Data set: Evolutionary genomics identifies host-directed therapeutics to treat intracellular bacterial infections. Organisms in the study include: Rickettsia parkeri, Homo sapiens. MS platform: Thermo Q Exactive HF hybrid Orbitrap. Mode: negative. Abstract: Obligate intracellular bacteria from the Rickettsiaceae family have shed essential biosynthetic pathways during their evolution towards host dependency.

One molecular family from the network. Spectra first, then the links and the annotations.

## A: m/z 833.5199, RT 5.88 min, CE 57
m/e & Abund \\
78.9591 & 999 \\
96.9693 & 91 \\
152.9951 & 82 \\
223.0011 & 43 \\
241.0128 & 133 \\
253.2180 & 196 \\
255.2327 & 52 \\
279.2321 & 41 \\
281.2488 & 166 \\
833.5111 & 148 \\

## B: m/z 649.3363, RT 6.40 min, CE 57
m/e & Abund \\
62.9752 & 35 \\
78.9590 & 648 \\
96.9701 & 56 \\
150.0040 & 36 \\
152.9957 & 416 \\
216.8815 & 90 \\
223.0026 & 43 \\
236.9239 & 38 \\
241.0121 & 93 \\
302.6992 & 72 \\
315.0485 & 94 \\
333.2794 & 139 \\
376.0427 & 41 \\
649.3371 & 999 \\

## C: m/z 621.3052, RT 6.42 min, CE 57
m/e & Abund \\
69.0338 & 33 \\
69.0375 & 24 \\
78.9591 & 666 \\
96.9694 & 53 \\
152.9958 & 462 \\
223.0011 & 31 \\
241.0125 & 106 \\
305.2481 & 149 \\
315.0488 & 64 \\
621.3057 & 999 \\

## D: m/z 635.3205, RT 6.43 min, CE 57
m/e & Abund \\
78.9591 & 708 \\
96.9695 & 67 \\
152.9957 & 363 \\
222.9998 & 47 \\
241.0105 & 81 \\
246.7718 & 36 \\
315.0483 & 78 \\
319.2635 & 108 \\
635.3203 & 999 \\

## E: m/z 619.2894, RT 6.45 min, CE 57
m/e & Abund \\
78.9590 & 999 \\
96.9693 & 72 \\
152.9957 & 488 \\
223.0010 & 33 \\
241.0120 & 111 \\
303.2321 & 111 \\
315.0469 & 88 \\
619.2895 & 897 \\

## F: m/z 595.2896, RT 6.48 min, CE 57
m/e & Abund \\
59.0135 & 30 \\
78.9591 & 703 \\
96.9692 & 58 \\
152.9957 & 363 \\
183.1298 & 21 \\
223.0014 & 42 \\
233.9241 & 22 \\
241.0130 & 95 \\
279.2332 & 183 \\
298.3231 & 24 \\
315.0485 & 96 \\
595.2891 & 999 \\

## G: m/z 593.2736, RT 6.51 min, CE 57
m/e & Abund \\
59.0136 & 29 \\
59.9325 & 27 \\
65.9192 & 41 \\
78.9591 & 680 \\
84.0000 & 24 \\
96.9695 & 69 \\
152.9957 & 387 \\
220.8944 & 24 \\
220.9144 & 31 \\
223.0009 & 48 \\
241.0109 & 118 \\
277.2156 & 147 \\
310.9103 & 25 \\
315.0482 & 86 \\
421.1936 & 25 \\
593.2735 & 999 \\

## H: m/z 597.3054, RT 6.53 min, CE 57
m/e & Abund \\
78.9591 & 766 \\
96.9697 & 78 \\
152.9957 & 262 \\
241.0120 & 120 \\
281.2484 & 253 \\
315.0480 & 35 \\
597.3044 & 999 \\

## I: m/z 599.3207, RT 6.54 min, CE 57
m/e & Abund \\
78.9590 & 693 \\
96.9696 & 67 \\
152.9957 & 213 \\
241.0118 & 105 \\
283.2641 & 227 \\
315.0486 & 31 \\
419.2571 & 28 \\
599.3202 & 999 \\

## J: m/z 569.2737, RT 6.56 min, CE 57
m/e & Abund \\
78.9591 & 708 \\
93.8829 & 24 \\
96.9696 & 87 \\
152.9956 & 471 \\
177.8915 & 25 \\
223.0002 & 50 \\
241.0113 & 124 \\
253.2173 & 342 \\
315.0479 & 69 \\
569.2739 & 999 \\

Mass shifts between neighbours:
D - E: 16.0311 (+CH4)
E - F: 23.9998 (+C2)
C - E: 2.0158 (+H2)
E - G: 26.0157 (+C2H2)
E - J: 50.0157 (+C4H2)
B - E: 30.0470 (+C2H6)
D - I: 35.9998 (+C3)
A - J: 264.2462 (+C18H32O)
I - H: 2.0152 (+H2)

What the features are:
E: Level 3: LPI 20:4 | C29H49O12P | [M-H]-. The chain is known only by its carbons and double bonds.
D: Level 3: LPI 21:3 | C30H53O12P | [M-H]-. Double-bond position and branching are not determined.
F: Lipid: LPI 18:2 (C27H49O12P, [M-H]-). Double-bond position and branching are not determined.
C: Level 3: LPI 20:3 | C29H51O12P | [M-H]-. The chain is known only by its carbons and double bonds.
G: lysophosphatidylinositol; LPI 18:3; C27H47O12P; [M-H]-.
J: LPI 16:1, C25H47O12P, [M-H]-; lysophosphatidylinositol by its class-specific fragments. The chain is known only by its carbons and double bonds.
B: Lipid: LPI 22:3 (C31H55O12P, [M-H]-).
I: Lipid: LPI 18:0 (C27H53O12P, [M-H]-). Branching and the place of the chain on the backbone are not determined.
A: C43H78O13P-; most likely C43H79O13P as [M-H]-. No structure assigned. Likely class: Glycerophospholipids.
H: Fragments are those of a lysophosphatidylinositol. Mass fits LPI 18:1, C27H51O12P, as [M-H]-. Double-bond position and branching are not determined.
